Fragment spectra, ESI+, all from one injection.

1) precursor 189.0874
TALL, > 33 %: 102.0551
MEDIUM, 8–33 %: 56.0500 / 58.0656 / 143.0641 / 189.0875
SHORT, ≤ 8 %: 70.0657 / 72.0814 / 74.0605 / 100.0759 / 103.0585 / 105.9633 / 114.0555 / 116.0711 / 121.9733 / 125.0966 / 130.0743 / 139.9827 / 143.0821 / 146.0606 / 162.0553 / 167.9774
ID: Composition C7H13N2O4+; not identified further. Class: Carboxylic acids and derivatives. Possibly formed in the source. RT = 2.0 min

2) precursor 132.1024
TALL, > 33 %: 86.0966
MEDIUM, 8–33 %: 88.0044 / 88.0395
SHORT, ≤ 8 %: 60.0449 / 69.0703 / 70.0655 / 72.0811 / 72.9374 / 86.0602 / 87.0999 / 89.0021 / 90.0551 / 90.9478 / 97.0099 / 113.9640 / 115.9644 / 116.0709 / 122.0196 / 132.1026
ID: Likely formula C6H13NO2 ([M+H]+, ion C6H14NO2+). RT = 2.1 min.
Ranked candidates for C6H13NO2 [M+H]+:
- 0.13 Leucine, CC(C)CC(N)C(=O)O
- 0.06 Isoleucine, CCC(C)C(N)C(=O)O
- 0.04 Norleucine, CCCCC(N)C(=O)O
- 0.77 none of these

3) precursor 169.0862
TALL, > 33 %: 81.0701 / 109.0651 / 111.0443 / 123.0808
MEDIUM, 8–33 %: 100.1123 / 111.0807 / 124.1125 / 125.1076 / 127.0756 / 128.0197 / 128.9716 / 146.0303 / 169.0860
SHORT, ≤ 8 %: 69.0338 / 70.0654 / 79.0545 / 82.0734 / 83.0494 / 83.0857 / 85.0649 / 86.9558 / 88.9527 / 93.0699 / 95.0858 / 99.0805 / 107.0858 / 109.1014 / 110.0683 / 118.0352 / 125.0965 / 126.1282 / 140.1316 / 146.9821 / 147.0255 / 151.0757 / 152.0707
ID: Composition C9H13O3+; not identified further. RT = 2.3 min

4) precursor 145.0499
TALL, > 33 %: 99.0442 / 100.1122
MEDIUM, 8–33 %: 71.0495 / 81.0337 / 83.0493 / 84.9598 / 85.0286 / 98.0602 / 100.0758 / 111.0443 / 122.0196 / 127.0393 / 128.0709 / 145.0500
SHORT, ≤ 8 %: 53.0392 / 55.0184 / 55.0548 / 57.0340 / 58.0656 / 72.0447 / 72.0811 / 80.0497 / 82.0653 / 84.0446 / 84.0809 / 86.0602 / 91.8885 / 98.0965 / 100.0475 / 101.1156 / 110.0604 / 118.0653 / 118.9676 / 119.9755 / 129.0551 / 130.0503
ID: Composition C6H9O4+; not identified further. RT = 2.3 min

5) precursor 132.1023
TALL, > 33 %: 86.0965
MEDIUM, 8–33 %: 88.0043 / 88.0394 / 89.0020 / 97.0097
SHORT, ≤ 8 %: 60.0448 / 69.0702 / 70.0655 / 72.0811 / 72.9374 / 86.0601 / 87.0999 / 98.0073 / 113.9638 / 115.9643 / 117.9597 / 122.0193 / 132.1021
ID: Likely formula C6H13NO2 ([M+H]+, ion C6H14NO2+). RT = 2.5 min.
Ranked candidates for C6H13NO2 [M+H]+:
- 0.13 Leucine, CC(C)CC(N)C(=O)O
- 0.06 Isoleucine, CCC(C)C(N)C(=O)O
- 0.04 Norleucine, CCCCC(N)C(=O)O
- 0.77 none of these

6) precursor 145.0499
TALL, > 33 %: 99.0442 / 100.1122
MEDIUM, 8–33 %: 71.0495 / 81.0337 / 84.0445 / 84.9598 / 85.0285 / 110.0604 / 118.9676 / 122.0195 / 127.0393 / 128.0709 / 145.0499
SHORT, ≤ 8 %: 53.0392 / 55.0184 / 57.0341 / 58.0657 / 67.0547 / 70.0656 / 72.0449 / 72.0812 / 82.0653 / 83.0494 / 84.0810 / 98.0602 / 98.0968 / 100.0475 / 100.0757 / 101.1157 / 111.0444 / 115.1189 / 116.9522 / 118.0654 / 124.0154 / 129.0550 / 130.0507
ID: Composition C6H9O4+; not identified further. RT = 2.5 min

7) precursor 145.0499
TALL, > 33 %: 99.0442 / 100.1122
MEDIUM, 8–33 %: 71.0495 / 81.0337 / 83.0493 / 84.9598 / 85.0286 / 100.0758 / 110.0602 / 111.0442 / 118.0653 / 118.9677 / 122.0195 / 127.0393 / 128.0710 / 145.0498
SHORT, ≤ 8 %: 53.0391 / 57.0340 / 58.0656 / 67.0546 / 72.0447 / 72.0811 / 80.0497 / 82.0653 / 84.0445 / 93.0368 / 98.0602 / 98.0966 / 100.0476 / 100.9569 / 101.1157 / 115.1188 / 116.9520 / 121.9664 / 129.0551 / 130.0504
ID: Composition C6H9O4+; not identified further. RT = 2.7 min

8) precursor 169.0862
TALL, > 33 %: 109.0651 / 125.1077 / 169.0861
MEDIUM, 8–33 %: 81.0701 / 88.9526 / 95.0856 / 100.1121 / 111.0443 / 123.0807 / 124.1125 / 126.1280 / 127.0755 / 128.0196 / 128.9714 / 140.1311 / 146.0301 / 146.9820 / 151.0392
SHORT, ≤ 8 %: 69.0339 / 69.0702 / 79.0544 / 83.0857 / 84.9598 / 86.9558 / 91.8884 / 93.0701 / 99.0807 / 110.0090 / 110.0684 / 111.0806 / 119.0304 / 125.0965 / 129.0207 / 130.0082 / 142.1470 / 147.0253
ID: Likely formula C9H12O3 ([M+H]+, ion C9H13O3+). RT = 3.0 min.
Ranked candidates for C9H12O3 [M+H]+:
- 0.10 3,5-dimethyl-5-(2-oxopropyl)furan-2-one, CC(=O)CC1(C)C=C(C)C(=O)O1
- 0.09 3-methyl-2-(3-oxobutyl)-2H-furan-5-one, CC(=O)CCC1OC(=O)C=C1C
- 0.06 CC(=O)CCC1=C(C)COC1=O (in silico)
- 0.75 none of these

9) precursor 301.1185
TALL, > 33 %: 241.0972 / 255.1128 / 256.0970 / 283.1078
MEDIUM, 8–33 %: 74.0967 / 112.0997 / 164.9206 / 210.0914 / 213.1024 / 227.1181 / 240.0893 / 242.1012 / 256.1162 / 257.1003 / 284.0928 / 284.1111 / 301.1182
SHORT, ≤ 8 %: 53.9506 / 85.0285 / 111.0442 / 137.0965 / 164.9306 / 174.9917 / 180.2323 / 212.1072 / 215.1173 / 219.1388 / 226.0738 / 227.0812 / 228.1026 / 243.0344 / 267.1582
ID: Composition C16H17N2O4+; not identified further. RT = 3.0 min.
Ranked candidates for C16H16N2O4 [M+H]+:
- 0.08 C=CC1=C(C)C(=CC2=NC(=O)C(CCC(=O)O)=C2C)NC1=O
- 0.06 C=CC1=C(C)C(=O)NC1=CC1=C(C)C(=CCC(=O)O)C(=O)N1 (in silico)
- 0.03 CCc1cc(=O)n(C)c2c1C(=O)C1=C(NC(O)C=C1C)C2=O
- 0.83 none of these

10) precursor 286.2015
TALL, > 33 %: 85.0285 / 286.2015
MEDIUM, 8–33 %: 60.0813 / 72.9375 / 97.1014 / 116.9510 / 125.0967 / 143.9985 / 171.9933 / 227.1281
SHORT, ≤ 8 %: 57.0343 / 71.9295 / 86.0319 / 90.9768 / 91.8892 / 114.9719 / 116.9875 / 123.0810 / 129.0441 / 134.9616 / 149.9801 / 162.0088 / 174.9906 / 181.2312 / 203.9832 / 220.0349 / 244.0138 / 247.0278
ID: acylcarnitine; CAR 8:1; C15H27NO4; [M+H]+. RT = 3.0 min

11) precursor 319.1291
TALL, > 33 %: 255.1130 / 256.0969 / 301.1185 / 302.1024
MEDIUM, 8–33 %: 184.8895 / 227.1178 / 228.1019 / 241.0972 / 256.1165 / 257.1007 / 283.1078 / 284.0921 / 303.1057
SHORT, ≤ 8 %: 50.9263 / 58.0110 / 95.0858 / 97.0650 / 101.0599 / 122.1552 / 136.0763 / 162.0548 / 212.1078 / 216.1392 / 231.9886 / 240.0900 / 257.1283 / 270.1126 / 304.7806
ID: Likely formula C16H18N2O5 ([M+H]+, ion C16H19N2O5+). RT = 3.1 min.
Ranked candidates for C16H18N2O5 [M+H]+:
- 0.16 C=CC1=C(C)C(=O)NC1=CC1(O)NC(=O)C(CCC(=O)O)=C1C
- 0.15 C=CC1=C(C)C(=O)NC1(O)C=C1NC(=O)C(CCC(=O)O)=C1C
- 0.12 C=CC1=C(C)C(O)(C=C2NC(=O)C(CCC(=O)O)=C2C)NC1=O
- 0.12 C=CC1=C(C)C(=CC2(O)NC(=O)C(CCC(=O)O)=C2C)NC1=O
- 0.45 none of these

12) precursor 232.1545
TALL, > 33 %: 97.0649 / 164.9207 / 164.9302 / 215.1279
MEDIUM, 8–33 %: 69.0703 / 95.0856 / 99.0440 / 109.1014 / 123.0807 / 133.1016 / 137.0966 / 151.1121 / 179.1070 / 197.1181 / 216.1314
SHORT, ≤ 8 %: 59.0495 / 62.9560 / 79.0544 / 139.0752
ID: Likely formula C11H18O4 ([M+NH4]+, ion C11H22NO4+). RT = 3.3 min

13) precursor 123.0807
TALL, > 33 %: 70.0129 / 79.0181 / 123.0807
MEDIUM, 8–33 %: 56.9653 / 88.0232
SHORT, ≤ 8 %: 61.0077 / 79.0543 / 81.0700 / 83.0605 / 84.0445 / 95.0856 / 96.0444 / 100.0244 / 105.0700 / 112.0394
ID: Likely formula C8H10O ([M+H]+, ion C8H11O+). RT = 3.3 min

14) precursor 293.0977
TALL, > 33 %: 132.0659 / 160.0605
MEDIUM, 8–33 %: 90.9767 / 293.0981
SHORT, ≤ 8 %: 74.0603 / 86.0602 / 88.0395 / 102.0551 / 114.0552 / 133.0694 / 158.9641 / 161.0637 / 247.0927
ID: [M+H]+, C10H16N2O8, C(=O)(O)CN(CCN(CC(=O)O)CC(=O)O)CC(=O)O, EDTA [level 2]. Belongs to Carboxylic acids and derivatives. RT = 3.4 min

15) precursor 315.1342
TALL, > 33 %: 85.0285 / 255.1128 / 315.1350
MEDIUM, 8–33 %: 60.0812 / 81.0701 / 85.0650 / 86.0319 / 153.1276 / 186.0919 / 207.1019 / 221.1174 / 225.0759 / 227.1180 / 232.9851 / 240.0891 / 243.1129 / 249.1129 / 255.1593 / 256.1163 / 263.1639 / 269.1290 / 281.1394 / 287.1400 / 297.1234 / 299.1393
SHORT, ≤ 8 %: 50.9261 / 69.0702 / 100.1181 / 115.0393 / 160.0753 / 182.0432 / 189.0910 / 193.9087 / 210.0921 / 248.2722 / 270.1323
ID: Likely formula C17H18N2O4 ([M+H]+, ion C17H19N2O4+). RT = 3.6 min.
Ranked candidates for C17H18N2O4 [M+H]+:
- 0.10 C=CC1=C(C)C(=O)NC1=Cc1[nH]c(C=O)c(CCC(=O)O)c1C
- 0.09 C=CC1=C(C)C(=Cc2[nH]c(C=O)c(CCC(=O)O)c2C)NC1=O
- 0.04 DMCM, CCc1c(C(=O)OC)ncc2[nH]c3cc(OC)c(OC)cc3c12
- 0.77 none of these

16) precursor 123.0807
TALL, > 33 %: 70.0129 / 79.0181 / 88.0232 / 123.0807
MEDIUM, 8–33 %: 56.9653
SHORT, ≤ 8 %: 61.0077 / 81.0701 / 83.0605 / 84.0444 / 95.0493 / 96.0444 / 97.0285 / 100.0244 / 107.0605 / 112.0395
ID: Likely formula C8H10O ([M+H]+, ion C8H11O+). RT = 3.7 min

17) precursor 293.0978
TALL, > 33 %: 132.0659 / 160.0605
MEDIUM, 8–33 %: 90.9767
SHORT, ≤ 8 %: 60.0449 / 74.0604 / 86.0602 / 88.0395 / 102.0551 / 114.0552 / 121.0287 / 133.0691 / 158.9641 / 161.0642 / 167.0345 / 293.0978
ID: [M+H]+ of EDTA (C10H16N2O8); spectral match. O=C(O)CN(CCN(CC(=O)O)CC(=O)O)CC(=O)O. Belongs to Carboxylic acids and derivatives. RT = 3.8 min

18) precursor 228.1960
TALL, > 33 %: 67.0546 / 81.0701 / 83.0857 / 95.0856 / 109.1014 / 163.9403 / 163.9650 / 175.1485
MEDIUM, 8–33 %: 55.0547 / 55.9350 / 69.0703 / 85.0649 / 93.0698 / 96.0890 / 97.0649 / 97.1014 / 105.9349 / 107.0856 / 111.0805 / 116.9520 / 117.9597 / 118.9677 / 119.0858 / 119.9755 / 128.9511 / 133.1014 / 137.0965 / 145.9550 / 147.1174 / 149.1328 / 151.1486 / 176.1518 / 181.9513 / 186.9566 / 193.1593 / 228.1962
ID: Composition C13H26NO2+; not identified further. RT = 3.9 min

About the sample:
Source: Homo sapiens
Instrument: Q Exactive
Study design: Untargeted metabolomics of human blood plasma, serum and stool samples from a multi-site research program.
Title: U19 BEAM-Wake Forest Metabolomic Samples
Keywords: Serum, Plasma, Fecal
